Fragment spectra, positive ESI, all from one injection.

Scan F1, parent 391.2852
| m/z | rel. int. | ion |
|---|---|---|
| 355.2641 | 100 | C24H35O2+ loss of 2 H2O |
| 337.2536 | 59 | C24H33O+ loss of 3 H2O |
| 319.2432 | 19 | C24H31+ loss of H8O4 |
| 247.1700 | 9 | C16H23O2+ |
| 227.1799 | 9 | C17H23+ |
| 213.1644 | 13 | C16H21+ |
| 199.1490 | 15 | C15H19+ |
| 173.1331 | 13 | C13H17+ |
| 161.1330 | 13 | C12H17+ |
| 159.1173 | 23 | C12H15+ |
| 149.0238 | 24 | C8H5O3+ |
| 147.1173 | 12 | C11H15+ |
| 145.1016 | 11 | C11H13+ |
| 133.1017 | 9 | C10H13+ |
| 121.1018 | 9 | C9H13+ |
| 107.0862 | 11 | C8H11+ |
| 95.0863 | 10 | C7H11+ |
| 81.0708 | 9 | C6H9+ |
Identity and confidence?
Ion C24H39O4+, likely [M+H]+ of C24H38O4; structure open. Confidence 0.79. Observed at 1176 s.
Chance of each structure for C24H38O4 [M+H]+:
- 3beta,6beta-Dihydroxychol-4-en-24-oic Acid, CC(CCC(=O)O)C1CCC2C3CC(O)C4=CC(O)CCC4(C)C3CCC12C (6%)
- 3beta,7beta-Dihydroxychol-5-en-24-oic Acid, CC(CCC(=O)O)C1CCC2C3C(O)C=C4CC(O)CCC4(C)C3CCC12C (6%)
- other (88%)

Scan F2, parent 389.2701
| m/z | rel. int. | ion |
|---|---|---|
| 389.2730 | 20 | C24H37O4+ (precursor) |
| 371.2592 | 73 | C24H35O3+ loss of H2O |
| 353.2488 | 100 | C24H33O2+ loss of 2 H2O |
| 335.2384 | 38 | C24H31O+ loss of 3 H2O |
| 317.2282 | 12 | C24H29+ loss of H8O4 |
| 307.2427 | 11 | C23H31+ loss of CH6O4 |
| 245.1547 | 9 | C16H21O2+ |
| 243.1390 | 8 | C16H19O2+ |
| 227.1438 | 8 | C16H19O+ |
| 159.1173 | 11 | C12H15+ |
| 157.1019 | 8 | C12H13+ |
| 145.1016 | 8 | C11H13+ |
| 123.0810 | 8 | C8H11O+ |
| 121.1018 | 8 | C9H13+ |
| 109.0652 | 9 | C7H9O+ |
| 107.0862 | 9 | C8H11+ |
| 97.0656 | 11 | C6H9O+ |
| 95.0864 | 11 | C7H11+ |
Identity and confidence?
Ion formula C24H37O4+; adduct and structure open. Likely class: Steroids and steroid derivatives. Confidence 1.00. Observed at 1176 s.

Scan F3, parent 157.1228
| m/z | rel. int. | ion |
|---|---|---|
| 157.1228 | 21 | C9H17O2+ (precursor) |
| 139.1124 | 43 | C9H15O+ loss of H2O |
| 139.0762 | 21 |  |
| 121.1019 | 28 | C9H13+ loss of 2 H2O |
| 115.9647 | 49 |  |
| 111.1176 | 21 | C8H15+ loss of CH2O2 |
| 111.0812 | 32 | C7H11O+ loss of C2H6O |
| 97.1020 | 47 | C7H13+ loss of C2H4O2 |
| 97.0656 | 50 | C6H9O+ loss of C3H8O |
| 95.0866 | 25 | C7H11+ loss of C2H6O2 |
| 93.0708 | 38 | C7H9+ loss of C2H8O2 |
| 83.0864 | 42 | C6H11+ loss of C3H6O2 |
| 83.0501 | 17 | C5H7O+ loss of C4H10O |
| 81.0709 | 24 | C6H9+ loss of C3H8O2 |
| 79.0552 | 15 | C6H7+ loss of C3H10O2 |
| 74.9384 | 11 |  |
| 69.0709 | 100 | C5H9+ loss of C4H8O2 |
| 55.0553 | 38 | C4H7+ |
Which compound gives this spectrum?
Ion C9H17O2+, likely [M+H]+ of C9H16O2; structure open. Likely class: Lactones. Confidence 0.95. Observed at 1177 s.
Chance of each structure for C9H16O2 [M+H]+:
- Hept-trans-2-en-1-yl acetate, CCCCC=CCOC(C)=O (3%)
- hex-2-en-1-yl propanoate, CCCC=CCOC(=O)CC (3%)
- Delta-nonalactone, CCCCC1CCCC(=O)O1 (3%)
- Allyl hexanoate, C=CCOC(=O)CCCCC (3%)
- other (88%)

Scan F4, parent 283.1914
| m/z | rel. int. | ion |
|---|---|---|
| 247.1700 | 91 | C16H23O2+ loss of 2 H2O |
| 229.1598 | 59 | C16H21O+ loss of 3 H2O |
| 149.0970 | 36 | C10H13O+ |
| 135.1176 | 34 | C10H15+ |
| 135.0810 | 34 | C9H11O+ |
| 133.1017 | 52 | C10H13+ |
| 121.1017 | 55 | C9H13+ |
| 109.1018 | 98 | C8H13+ |
| 107.0862 | 43 | C8H11+ |
| 99.0813 | 71 | C6H11O+ |
| 95.0863 | 100 | C7H11+ |
| 93.0707 | 44 | C7H9+ |
| 89.0605 | 54 |  |
| 83.0864 | 39 | C6H11+ |
| 81.0708 | 79 | C6H9+ |
| 71.0865 | 53 | C5H11+ |
| 69.0708 | 36 | C5H9+ |
| 67.0552 | 43 | C5H7+ |
Identity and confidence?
Ion C16H27O4+, likely [M+H]+ of C16H26O4; structure open. Confidence 0.79. Observed at 1177 s.

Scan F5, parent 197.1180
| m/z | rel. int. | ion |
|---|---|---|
| 197.1178 | 9 | C11H17O3+ (precursor) |
| 179.1436 | 8 |  |
| 179.1075 | 8 | C11H15O2+ loss of H2O |
| 161.1336 | 11 |  |
| 139.1121 | 9 | C9H15O+ loss of C2H2O2 |
| 139.0759 | 7 | C8H11O2+ loss of C3H6O |
| 137.0967 | 100 | C9H13O+ loss of C2H4O2 |
| 137.0609 | 10 | C8H9O2+ loss of C3H8O |
| 123.1173 | 9 | C9H15+ loss of C2H2O3 |
| 123.0811 | 16 | C8H11O+ loss of C3H6O2 |
| 121.1018 | 20 | C9H13+ loss of C2H4O3 |
| 119.0862 | 9 | C9H11+ loss of C2H6O3 |
| 109.1018 | 36 | C8H13+ loss of C3H4O3 |
| 99.0812 | 10 | C6H11O+ loss of C5H6O2 |
| 95.0863 | 65 | C7H11+ |
| 81.0708 | 15 | C6H9+ |
| 69.0708 | 7 | C5H9+ |
| 57.0709 | 9 | C4H9+ |
Best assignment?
Ion formula C11H17O3+; adduct and structure open. Confidence 1.00. Observed at 1178 s.

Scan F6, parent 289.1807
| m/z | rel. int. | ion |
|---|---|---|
| 289.1820 | 17 | C18H25O3+ (precursor) |
| 271.1702 | 31 | C18H23O2+ loss of H2O |
| 217.1231 | 100 | C14H17O2+ loss of C4H8O |
| 205.1230 | 31 | C13H17O2+ loss of C5H8O |
| 191.1074 | 49 | C12H15O2+ loss of C6H10O |
| 189.1283 | 16 | C13H17O+ |
| 189.0919 | 20 | C12H13O2+ |
| 177.0912 | 15 | C11H13O2+ |
| 165.0917 | 61 | C10H13O2+ |
| 163.0756 | 19 | C10H11O2+ |
| 151.0759 | 41 | C9H11O2+ |
| 149.1333 | 21 | C11H17+ |
| 137.0970 | 15 | C9H13O+ |
| 113.0967 | 24 | C7H13O+ |
| 109.1021 | 19 | C8H13+ |
| 95.0864 | 31 | C7H11+ |
| 81.0708 | 22 | C6H9+ |
| 57.0346 | 38 | C3H5O+ |
What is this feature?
Ion formula C18H25O3+; adduct and structure open. Confidence 0.99. Observed at 1178 s.

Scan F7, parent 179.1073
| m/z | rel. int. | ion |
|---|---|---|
| 179.1071 | 100 | C11H15O2+ (precursor) |
| 161.1335 | 13 |  |
| 161.0967 | 31 | C11H13O+ loss of H2O |
| 152.1070 | 4 |  |
| 137.0967 | 29 | C9H13O+ loss of C2H2O |
| 137.0600 | 10 | C8H9O2+ loss of C3H6 |
| 133.1011 | 8 | C10H13+ loss of CH2O2 |
| 123.1176 | 5 | C9H15+ loss of C2O2 |
| 121.1020 | 9 | C9H13+ loss of C2H2O2 |
| 121.0654 | 13 | C8H9O+ loss of C3H6O |
| 119.0861 | 26 | C9H11+ loss of C2H4O2 |
| 105.0707 | 5 | C8H9+ loss of C3H6O2 |
| 105.0338 | 5 | C7H5O+ loss of C4H10O |
| 95.0864 | 12 | C7H11+ loss of C4H4O2 |
| 91.0551 | 5 | C7H7+ loss of C4H8O2 |
| 81.0708 | 11 | C6H9+ loss of C5H6O2 |
| 59.0501 | 23 | C3H7O+ |
| 57.0708 | 11 | C4H9+ |
Annotation?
Ion formula C11H15O2+; adduct and structure open. Possibly formed in the source. Confidence 1.00. Observed at 1178 s.

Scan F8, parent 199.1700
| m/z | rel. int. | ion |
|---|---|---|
| 163.1488 | 22 | C12H19+ loss of 2 H2O |
| 140.0471 | 19 |  |
| 135.0809 | 31 |  |
| 123.1172 | 40 | C9H15+ loss of C3H8O2 |
| 121.1017 | 21 | C9H13+ loss of C3H10O2 |
| 111.1176 | 62 | C8H15+ loss of C4H8O2 |
| 109.1016 | 21 | C8H13+ loss of C4H10O2 |
| 107.0862 | 28 | C8H11+ loss of C4H12O2 |
| 97.1020 | 15 | C7H13+ |
| 95.0863 | 16 | C7H11+ |
| 93.0707 | 18 | C7H9+ |
| 85.0657 | 20 | C5H9O+ |
| 83.0863 | 35 | C6H11+ |
| 81.0708 | 31 | C6H9+ |
| 69.0709 | 100 | C5H9+ |
| 57.0709 | 19 | C4H9+ |
| 57.0345 | 45 | C3H5O+ |
| 55.0552 | 16 | C4H7+ |
Annotation?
Ion C12H23O2+, likely [M+H]+ of C12H22O2; structure open. Confidence 1.00. Observed at 1178 s.
Chance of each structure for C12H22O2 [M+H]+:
- 5-Dodecanolide, CCCCCCCC1CCCC(=O)O1 (14%)
- 2-Nonenyl propionate, CCCCCCC=CCOC(=O)CC (4%)
- other (82%)

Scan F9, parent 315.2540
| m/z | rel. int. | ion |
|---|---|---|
| 279.2331 | 34 | C18H31O2+ loss of 2 H2O |
| 261.2229 | 22 | C18H29O+ loss of 3 H2O |
| 161.1331 | 20 | C12H17+ |
| 147.1175 | 22 | C11H15+ |
| 135.1174 | 35 | C10H15+ |
| 133.1015 | 18 | C10H13+ |
| 123.1175 | 34 | C9H15+ |
| 121.1020 | 38 | C9H13+ |
| 119.0862 | 16 | C9H11+ |
| 109.1019 | 78 | C8H13+ |
| 107.0863 | 26 | C8H11+ |
| 97.1020 | 16 | C7H13+ |
| 95.0864 | 99 | C7H11+ |
| 93.0707 | 25 | C7H9+ |
| 83.0864 | 22 | C6H11+ |
| 81.0708 | 100 | C6H9+ |
| 69.0709 | 19 | C5H9+ |
| 67.0553 | 42 | C5H7+ |
Best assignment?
Ion C18H35O4+, likely [M+H]+ of C18H34O4; structure open. Confidence 0.80. Observed at 1179 s.
Chance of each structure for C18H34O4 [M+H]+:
- 18-hydroxy-(9,10)-epoxy-octadecanoate, O=C(O)CCCCCCCC1OC1CCCCCCCCO (10%)
- other (90%)

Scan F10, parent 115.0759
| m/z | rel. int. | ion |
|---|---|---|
| 115.0759 | 14 | C6H11O2+ (precursor) |
| 97.1020 | 2 |  |
| 97.0656 | 37 | C6H9O+ loss of H2O |
| 97.0294 | 4 |  |
| 93.0374 | 6 |  |
| 87.0450 | 3 |  |
| 79.0552 | 4 |  |
| 75.0269 | 6 |  |
| 73.0657 | 19 | C4H9O+ loss of C2H2O |
| 71.0501 | 3 |  |
| 71.0300 | 2 |  |
| 70.0661 | 5 |  |
| 69.0709 | 100 | C5H9+ loss of CH2O2 |
| 59.0502 | 9 | C3H7O+ loss of C3H4O |
| 57.0709 | 3 |  |
| 57.0346 | 5 | C3H5O+ loss of C3H6O |
| 55.0553 | 22 | C4H7+ loss of C2H4O2 |
Identity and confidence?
Ion C6H11O2+, likely [M+H]+ of C6H10O2; structure open. Confidence 0.99. Observed at 1179 s.

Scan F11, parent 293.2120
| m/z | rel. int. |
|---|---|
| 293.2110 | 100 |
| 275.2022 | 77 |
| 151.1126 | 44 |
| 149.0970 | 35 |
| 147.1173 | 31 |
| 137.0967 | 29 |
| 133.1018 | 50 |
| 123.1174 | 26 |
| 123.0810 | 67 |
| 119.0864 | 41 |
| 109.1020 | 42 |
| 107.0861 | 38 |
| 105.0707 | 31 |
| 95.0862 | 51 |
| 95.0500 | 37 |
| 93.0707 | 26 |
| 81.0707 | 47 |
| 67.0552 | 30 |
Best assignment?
No confident match or formula. Observed at 1179 s.

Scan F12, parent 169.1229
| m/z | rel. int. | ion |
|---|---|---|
| 169.1233 | 10 | C10H17O2+ (precursor) |
| 151.1124 | 27 | C10H15O+ loss of H2O |
| 133.1018 | 25 | C10H13+ loss of 2 H2O |
| 127.0765 | 7 | C7H11O2+ loss of C3H6 |
| 123.1175 | 59 | C9H15+ loss of CH2O2 |
| 123.0810 | 30 | C8H11O+ loss of C2H6O |
| 111.0447 | 17 | C6H7O2+ loss of C4H10 |
| 109.1019 | 34 | C8H13+ loss of C2H4O2 |
| 109.0655 | 58 | C7H9O+ loss of C3H8O |
| 107.0863 | 100 | C8H11+ loss of C2H6O2 |
| 105.0706 | 8 | C8H9+ loss of C2H8O2 |
| 95.0864 | 29 | C7H11+ loss of C3H6O2 |
| 93.0707 | 40 | C7H9+ loss of C3H8O2 |
| 91.0553 | 7 | C7H7+ loss of C3H10O2 |
| 81.0707 | 44 | C6H9+ loss of C4H8O2 |
| 71.0503 | 7 | C4H7O+ loss of C6H10O |
| 69.0709 | 11 | C5H9+ |
| 67.0554 | 9 | C5H7+ |
What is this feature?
Ion formula C10H17O2+; adduct and structure open. Confidence 1.00. Observed at 1180 s.

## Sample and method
Source given for the study: C57BL/6
Acquired on: Q-Exactive
Study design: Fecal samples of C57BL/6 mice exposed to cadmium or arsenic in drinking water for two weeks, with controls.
Method: nanoLC Q-Exactive positive DDA
Title: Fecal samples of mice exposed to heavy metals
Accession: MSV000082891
